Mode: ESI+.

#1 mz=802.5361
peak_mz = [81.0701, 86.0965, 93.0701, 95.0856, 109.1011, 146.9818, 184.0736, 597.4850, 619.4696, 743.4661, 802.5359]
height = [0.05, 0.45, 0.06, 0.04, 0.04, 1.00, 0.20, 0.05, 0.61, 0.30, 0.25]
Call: Likely formula C44H78NO8P ([M+Na]+, ion C44H78NNaO8P+). Likely class: Glycerophospholipids. Eluted at 17.1 min.
Assigned peaks: 802.5359 precursor | 743.4661 C41H69NaO8P+ (C3H9N lost) | 146.9818 C2H5NaO4P+ | 109.1011 C8H13+ | 95.0856 C7H11+ | 93.0701 C7H9+ | 86.0965 C5H12N+ | 81.0701 C6H9+

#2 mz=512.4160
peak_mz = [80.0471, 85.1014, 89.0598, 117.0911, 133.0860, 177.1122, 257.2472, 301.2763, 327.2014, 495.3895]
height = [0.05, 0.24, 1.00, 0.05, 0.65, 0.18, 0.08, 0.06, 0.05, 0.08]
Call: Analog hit: Polidocanol | CCCCCCCCCCCCOCCOCCOCCOCCOCCOCCOCCOCCOCCO | [M+NH4]+ | delta -88.0524 | -C4H8O2. Likely C26H54O8, observed as [M+NH4]+. The scaffold is a hypothesis. Eluted at 17.6 min.
Assigned peaks: 495.3895 C26H55O8+ (NH3 lost) | 327.2014 C14H31O8+ | 257.2472 C16H33O2+ | 177.1122 C8H17O4+ | 133.0860 C6H13O3+ | 117.0911 C6H13O2+ | 89.0598 C4H9O2+ | 85.1014 C6H13+

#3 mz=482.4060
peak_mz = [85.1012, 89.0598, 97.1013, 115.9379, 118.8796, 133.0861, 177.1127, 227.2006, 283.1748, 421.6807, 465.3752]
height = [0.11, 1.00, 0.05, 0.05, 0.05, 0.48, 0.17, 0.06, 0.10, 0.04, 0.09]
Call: Likely formula C25H52O7 ([M+NH4]+, ion C25H56NO7+). Likely class: Organooxygen compounds. Eluted at 18.2 min.
Candidates for C25H52O7 [M+NH4]+, with the chance of each: CCCCCCCCCCCCCOCCOCCOCCOCCOCCOCCO 0.30 | CC(C)CCCCCCCCCCOCCOCCOCCOCCOCCOCCO 0.09 | not listed 0.61
Assigned peaks: 283.1748 C12H27O7+ | 227.2006 C14H27O2+ | 97.1013 C7H13+ | 85.1012 C6H13+

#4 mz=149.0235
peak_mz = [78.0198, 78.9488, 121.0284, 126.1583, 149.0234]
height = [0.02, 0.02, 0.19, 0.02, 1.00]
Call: The ion is C8H5O3+. Eluted at 17.2 min.
Assigned peaks: 149.0234 precursor | 121.0284 C7H5O2+ (CO lost)

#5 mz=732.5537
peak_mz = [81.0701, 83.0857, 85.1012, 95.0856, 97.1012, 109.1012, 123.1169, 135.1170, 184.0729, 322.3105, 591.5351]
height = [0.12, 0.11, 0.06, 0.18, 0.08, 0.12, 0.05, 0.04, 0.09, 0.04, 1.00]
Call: The ion is C40H79NO8P+. Likely class: Glycerophospholipids. Eluted at 18.7 min.
Assigned peaks: 591.5351 C38H71O4+ | 322.3105 C21H40NO+ | 184.0729 C5H15NO4P+ | 135.1170 C10H15+ | 123.1169 C9H15+ | 109.1012 C8H13+ | 97.1012 C7H13+ | 95.0856 C7H11+ | 85.1012 C6H13+ | 83.0857 C6H11+ | 81.0701 C6H9+

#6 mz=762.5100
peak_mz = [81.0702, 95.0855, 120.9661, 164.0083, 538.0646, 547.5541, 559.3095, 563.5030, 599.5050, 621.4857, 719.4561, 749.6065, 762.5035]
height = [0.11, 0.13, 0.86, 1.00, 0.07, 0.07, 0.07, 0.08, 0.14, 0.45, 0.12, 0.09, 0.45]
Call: Likely formula C41H74NO8P ([M+Na]+, ion C41H74NNaO8P+). Likely class: Glycerophospholipids. Eluted at 17.4 min.
Assigned peaks: 762.5035 precursor | 621.4857 C39H66NaO4+ | 599.5050 C39H67O4+ | 164.0083 C2H8NNaO4P+ | 95.0855 C7H11+ | 81.0702 C6H9+

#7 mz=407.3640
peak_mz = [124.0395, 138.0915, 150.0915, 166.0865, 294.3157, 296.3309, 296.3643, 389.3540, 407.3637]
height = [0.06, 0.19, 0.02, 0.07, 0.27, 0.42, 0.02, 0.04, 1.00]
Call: Likely formula C25H46N2O2 ([M+H]+, ion C25H47N2O2+). Eluted at 16.8 min.
Candidates for C25H46N2O2 [M+H]+, with the chance of each: CCCCCCCCCCCCCCCCNCCCCNc1c(C)c(=O)c1=O (in silico) 0.13 | not listed 0.87
Assigned peaks: 407.3637 precursor | 389.3540 C25H45N2O+ (H2O lost) | 296.3309 C20H42N+ | 294.3157 C20H40N+ | 166.0865 C9H12NO2+ | 150.0915 C9H12NO+ | 138.0915 C8H12NO+ | 124.0395 C6H6NO2+

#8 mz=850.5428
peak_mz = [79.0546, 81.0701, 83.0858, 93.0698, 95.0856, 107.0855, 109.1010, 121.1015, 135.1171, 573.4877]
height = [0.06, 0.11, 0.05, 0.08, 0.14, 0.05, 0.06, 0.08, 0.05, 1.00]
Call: PI 34:3, C43H77O13P, [M+NH4]+; phosphatidylinositol by its class-specific fragments. Eluted at 17.5 min.
Assigned peaks: 573.4877 C37H65O4+ | 135.1171 C10H15+ | 121.1015 C9H13+ | 109.1010 C8H13+ | 107.0855 C8H11+ | 95.0856 C7H11+ | 93.0698 C7H9+ | 83.0858 C6H11+ | 81.0701 C6H9+ | 79.0546 C6H7+

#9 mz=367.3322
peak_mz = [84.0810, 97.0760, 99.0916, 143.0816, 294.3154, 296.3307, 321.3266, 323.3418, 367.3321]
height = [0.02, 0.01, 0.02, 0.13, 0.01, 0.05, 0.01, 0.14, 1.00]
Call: The ion is C22H43N2O2+. Eluted at 18.1 min.
Assigned peaks: 367.3321 precursor | 323.3418 C21H43N2+ (CO2 lost) | 321.3266 C21H41N2+ (CH2O2 lost) | 296.3307 C20H42N+ (C2HNO2 lost) | 294.3154 C20H40N+ (C2H3NO2 lost) | 143.0816 C6H11N2O2+ | 99.0916 C5H11N2+ | 97.0760 C5H9N2+ | 84.0810 C5H10N+

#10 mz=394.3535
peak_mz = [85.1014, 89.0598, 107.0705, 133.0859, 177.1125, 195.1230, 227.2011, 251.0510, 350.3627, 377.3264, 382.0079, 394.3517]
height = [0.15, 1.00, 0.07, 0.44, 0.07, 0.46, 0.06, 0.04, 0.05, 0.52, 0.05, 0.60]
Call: Likely formula C21H44O5 ([M+NH4]+, ion C21H48NO5+). Likely class: Organooxygen compounds. Eluted at 18.3 min.
Candidates for C21H44O5 [M+NH4]+, with the chance of each: 2-[2-[2-(2-tridecoxyethoxy)ethoxy]ethoxy]ethanol, CCCCCCCCCCCCCOCCOCCOCCOCCO 0.13 | 2-[2-[2-(2-tridecan-7-yloxyethoxy)ethoxy]ethoxy]ethanol, CCCCCCC(CCCCCC)OCCOCCOCCOCCO 0.06 | CCCCCCCCCCCC(C)OCCOCCOCCOCCO (in silico) 0.04 | not listed 0.77
Assigned peaks: 394.3517 precursor | 377.3264 C21H45O5+ (NH3 lost) | 195.1230 C8H19O5+ | 107.0705 C4H11O3+ | 85.1014 C6H13+

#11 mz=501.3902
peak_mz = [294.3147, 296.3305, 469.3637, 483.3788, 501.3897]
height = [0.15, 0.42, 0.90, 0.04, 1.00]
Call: Likely formula C27H52N2O6 ([M+H]+, ion C27H53N2O6+). Eluted at 16.6 min.
Assigned peaks: 501.3897 precursor | 483.3788 C27H51N2O5+ (H2O lost) | 469.3637 C26H49N2O5+ (CH4O lost) | 296.3305 C20H42N+ | 294.3147 C20H40N+

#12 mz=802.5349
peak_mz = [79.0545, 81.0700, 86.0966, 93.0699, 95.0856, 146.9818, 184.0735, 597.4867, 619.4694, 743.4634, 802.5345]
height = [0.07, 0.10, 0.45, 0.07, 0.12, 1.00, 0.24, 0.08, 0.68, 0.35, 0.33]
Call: [M+Na]+ of PC 36:5, C44H78NO8P. Eluted at 17.6 min.
Assigned peaks: 802.5345 precursor | 743.4634 C41H69NaO8P+ (C3H9N lost) | 146.9818 C2H5NaO4P+ | 95.0856 C7H11+ | 93.0699 C7H9+ | 86.0966 C5H12N+ | 81.0700 C6H9+ | 79.0545 C6H7+

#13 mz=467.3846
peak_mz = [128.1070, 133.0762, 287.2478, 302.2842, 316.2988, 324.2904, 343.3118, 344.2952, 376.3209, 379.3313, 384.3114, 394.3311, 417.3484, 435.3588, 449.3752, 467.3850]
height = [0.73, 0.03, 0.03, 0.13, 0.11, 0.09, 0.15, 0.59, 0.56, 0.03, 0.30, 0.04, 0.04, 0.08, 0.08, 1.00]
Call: The ion is C27H51N2O4+. Eluted at 17.6 min.
Assigned peaks: 467.3850 precursor | 449.3752 C27H49N2O3+ (H2O lost) | 435.3588 C26H47N2O3+ (CH4O lost) | 417.3484 C26H45N2O2+ (CH6O2 lost) | 394.3311 C24H44NO3+ (C3H7NO lost) | 384.3114 C22H42NO4+ (C5H9N lost) | 379.3313 C23H43N2O2+ (C4H8O2 lost) | 376.3209 C24H42NO2+ (C3H9NO2 lost) | 324.2904 C20H38NO2+ | 316.2988 C22H38N+ | 302.2842 C21H36N+ | 133.0762 C8H9N2+ | 128.1070 C7H14NO+

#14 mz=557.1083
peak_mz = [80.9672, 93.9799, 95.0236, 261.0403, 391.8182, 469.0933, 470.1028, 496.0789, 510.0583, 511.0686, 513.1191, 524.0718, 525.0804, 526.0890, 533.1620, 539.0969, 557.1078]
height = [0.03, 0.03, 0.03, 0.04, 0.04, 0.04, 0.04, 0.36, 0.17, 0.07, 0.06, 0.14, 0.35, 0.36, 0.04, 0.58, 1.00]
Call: The ion is C30H21O11+. Eluted at 16.5 min.
Assigned peaks: 557.1078 precursor | 539.0969 C30H19O10+ (H2O lost) | 526.0890 C29H18O10+• | 525.0804 C29H17O10+ (CH4O lost) | 524.0718 C29H16O10+• | 513.1191 C29H21O9+ (CO2 lost) | 511.0686 C28H15O10+ (C2H6O lost) | 496.0789 C28H16O9+• | 469.0933 C27H17O8+ (C3H4O3 lost) | 261.0403 C13H9O6+

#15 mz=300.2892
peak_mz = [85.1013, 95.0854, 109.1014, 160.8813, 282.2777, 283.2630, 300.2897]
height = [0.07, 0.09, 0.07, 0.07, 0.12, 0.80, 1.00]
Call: The ion is C18H38NO2+. Likely class: Organonitrogen compounds. Eluted at 18.0 min.
Assigned peaks: 300.2897 precursor | 283.2630 C18H35O2+ (NH3 lost) | 109.1014 C8H13+ | 95.0854 C7H11+ | 85.1013 C6H13+

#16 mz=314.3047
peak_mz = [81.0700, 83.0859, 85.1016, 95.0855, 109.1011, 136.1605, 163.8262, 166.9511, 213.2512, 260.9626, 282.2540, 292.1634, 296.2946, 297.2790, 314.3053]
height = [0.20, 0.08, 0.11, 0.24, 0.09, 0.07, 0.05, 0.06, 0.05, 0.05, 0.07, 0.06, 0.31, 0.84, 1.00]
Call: [M+H]+ of C19H39NO2. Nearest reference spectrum Heptadecanoyl Ethanolamide, CCCCCCCCCCCCCCCCC(=O)NCCO; the fit is partial, so an isomer is as likely. Lipid shorthand: NAE 17:0. The spectrum does not place double bonds or branches. Belongs to Organic nitrogen compounds > Organonitrogen compounds. Eluted at 18.5 min.
Assigned peaks: 314.3053 precursor | 297.2790 C19H37O2+ (NH3 lost) | 296.2946 C19H38NO+ (H2O lost) | 109.1011 C8H13+ | 95.0855 C7H11+ | 85.1016 C6H13+ | 83.0859 C6H11+ | 81.0700 C6H9+

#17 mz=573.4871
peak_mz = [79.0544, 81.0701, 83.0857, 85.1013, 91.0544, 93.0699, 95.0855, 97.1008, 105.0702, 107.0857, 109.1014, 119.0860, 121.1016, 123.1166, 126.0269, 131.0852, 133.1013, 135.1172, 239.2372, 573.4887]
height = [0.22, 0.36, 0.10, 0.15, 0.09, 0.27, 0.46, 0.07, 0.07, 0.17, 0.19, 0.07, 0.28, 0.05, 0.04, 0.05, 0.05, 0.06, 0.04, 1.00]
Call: The ion is best explained as C37H65O4+. Eluted at 17.6 min.
Assigned peaks: 573.4887 precursor | 239.2372 C16H31O+ | 135.1172 C10H15+ | 133.1013 C10H13+ | 131.0852 C10H11+ | 123.1166 C9H15+ | 121.1016 C9H13+ | 119.0860 C9H11+ | 109.1014 C8H13+ | 107.0857 C8H11+ | 105.0702 C8H9+ | 97.1008 C7H13+ | 95.0855 C7H11+ | 93.0699 C7H9+ | 91.0544 C7H7+ | 85.1013 C6H13+ | 83.0857 C6H11+ | 81.0701 C6H9+ | 79.0544 C6H7+

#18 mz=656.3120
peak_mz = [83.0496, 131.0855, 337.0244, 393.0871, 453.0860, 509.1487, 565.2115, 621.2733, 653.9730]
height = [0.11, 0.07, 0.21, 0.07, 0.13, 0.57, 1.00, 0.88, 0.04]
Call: Formula only (level 4): C34H38FN9O4, [M+H]+. Eluted at 17.7 min.
Assigned peaks: 621.2733 C34H34FN8O3+ (H2O + NH3 lost) | 565.2115 C32H28FN5O4+• | 509.1487 C28H20FN5O4+• | 453.0860 C24H12FN5O4+• | 131.0855 C10H11+ | 83.0496 C5H7O+

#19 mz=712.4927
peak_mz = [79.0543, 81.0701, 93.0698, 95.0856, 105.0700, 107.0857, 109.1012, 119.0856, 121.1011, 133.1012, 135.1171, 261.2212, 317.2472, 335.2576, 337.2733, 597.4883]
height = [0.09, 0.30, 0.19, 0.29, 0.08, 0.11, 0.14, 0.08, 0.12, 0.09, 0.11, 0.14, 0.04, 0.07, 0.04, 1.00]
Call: The ion is C39H71NO8P+. Likely class: Glycerophospholipids. Eluted at 18.6 min.
Assigned peaks: 337.2733 C21H37O3+ | 335.2576 C21H35O3+ | 317.2472 C21H33O2+ | 261.2212 C18H29O+ | 135.1171 C10H15+ | 133.1012 C10H13+ | 121.1011 C9H13+ | 119.0856 C9H11+ | 109.1012 C8H13+ | 107.0857 C8H11+ | 105.0700 C8H9+ | 95.0856 C7H11+ | 93.0698 C7H9+ | 81.0701 C6H9+ | 79.0543 C6H7+

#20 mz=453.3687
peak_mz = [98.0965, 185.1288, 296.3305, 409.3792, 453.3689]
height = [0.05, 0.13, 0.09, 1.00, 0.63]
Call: Best ion formula, uncertain: C26H49N2O4+. Eluted at 18.2 min.
Assigned peaks: 453.3689 precursor | 409.3792 C25H49N2O2+ (CO2 lost) | 296.3305 C20H42N+ | 185.1288 C9H17N2O2+ | 98.0965 C6H12N+

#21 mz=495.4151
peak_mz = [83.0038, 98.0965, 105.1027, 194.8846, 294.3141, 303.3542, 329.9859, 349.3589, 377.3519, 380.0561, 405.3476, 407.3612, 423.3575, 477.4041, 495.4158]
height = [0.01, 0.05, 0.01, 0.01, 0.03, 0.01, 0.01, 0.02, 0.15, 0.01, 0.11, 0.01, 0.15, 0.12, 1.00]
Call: The ion is C29H55N2O4+. Eluted at 17.9 min.
Assigned peaks: 495.4158 precursor | 477.4041 C29H53N2O3+ (H2O lost) | 423.3575 C25H47N2O3+ (C4H8O lost) | 405.3476 C25H45N2O2+ (C4H10O2 lost) | 377.3519 C24H45N2O+ | 349.3589 C23H45N2+ | 105.1027 C4H13N2O+ | 98.0965 C6H12N+

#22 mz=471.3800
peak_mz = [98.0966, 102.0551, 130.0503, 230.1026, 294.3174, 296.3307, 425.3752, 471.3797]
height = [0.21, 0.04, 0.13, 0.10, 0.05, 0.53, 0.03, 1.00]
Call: Likely formula C26H50N2O5 ([M+H]+, ion C26H51N2O5+). Likely class: Carboxylic acids and derivatives. Eluted at 16.8 min.
Assigned peaks: 471.3797 precursor | 425.3752 C25H49N2O3+ (CH2O2 lost) | 296.3307 C20H42N+ | 230.1026 C10H16NO5+ | 130.0503 C5H8NO3+ | 102.0551 C4H8NO2+ | 98.0966 C6H12N+

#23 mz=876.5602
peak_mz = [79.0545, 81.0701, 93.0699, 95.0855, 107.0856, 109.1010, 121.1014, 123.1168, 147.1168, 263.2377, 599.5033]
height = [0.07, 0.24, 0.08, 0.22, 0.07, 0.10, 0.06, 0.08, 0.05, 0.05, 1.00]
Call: Lipid: PI 36:4 (C45H79O13P, [M+NH4]+). Eluted at 17.1 min.
Assigned peaks: 599.5033 C39H67O4+ | 263.2377 C18H31O+ | 147.1168 C11H15+ | 123.1168 C9H15+ | 121.1014 C9H13+ | 109.1010 C8H13+ | 107.0856 C8H11+ | 95.0855 C7H11+ | 93.0699 C7H9+ | 81.0701 C6H9+ | 79.0545 C6H7+

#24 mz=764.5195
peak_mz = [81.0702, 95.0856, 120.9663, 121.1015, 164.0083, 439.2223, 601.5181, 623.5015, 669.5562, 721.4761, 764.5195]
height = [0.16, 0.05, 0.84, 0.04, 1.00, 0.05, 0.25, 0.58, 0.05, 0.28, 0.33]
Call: Likely formula C41H76NO8P ([M+Na]+, ion C41H76NNaO8P+). Likely class: Glycerophospholipids. Eluted at 18.2 min.
Assigned peaks: 764.5195 precursor | 721.4761 C39H71NaO8P+ (C2H5N lost) | 623.5015 C39H68NaO4+ | 439.2223 C21H37NaO6P+ | 164.0083 C2H8NNaO4P+ | 121.1015 C9H13+ | 95.0856 C7H11+ | 81.0702 C6H9+

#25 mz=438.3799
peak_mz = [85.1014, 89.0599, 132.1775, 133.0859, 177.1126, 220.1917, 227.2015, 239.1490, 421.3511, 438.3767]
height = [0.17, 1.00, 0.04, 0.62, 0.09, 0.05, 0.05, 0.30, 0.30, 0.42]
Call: Likely formula C23H48O6 ([M+NH4]+, ion C23H52NO6+). Likely class: Organooxygen compounds. Eluted at 18.2 min.
Candidates for C23H48O6 [M+NH4]+, with the chance of each: 2-[2-[2-[2-(2-tridecoxyethoxy)ethoxy]ethoxy]ethoxy]ethanol, CCCCCCCCCCCCCOCCOCCOCCOCCOCCO 0.30 | not listed 0.70
Assigned peaks: 438.3767 precursor | 421.3511 C23H49O6+ (NH3 lost) | 239.1490 C10H23O6+ | 227.2015 C14H27O2+ | 220.1917 C11H26NO3+ | 85.1014 C6H13+

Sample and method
Organism or sample type: Serratia plymuthica
Acquired on: Q-Exactive
Preparation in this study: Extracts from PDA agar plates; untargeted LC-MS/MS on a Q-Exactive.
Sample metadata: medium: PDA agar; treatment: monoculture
Data set: Fusarium - Serratia Interaction
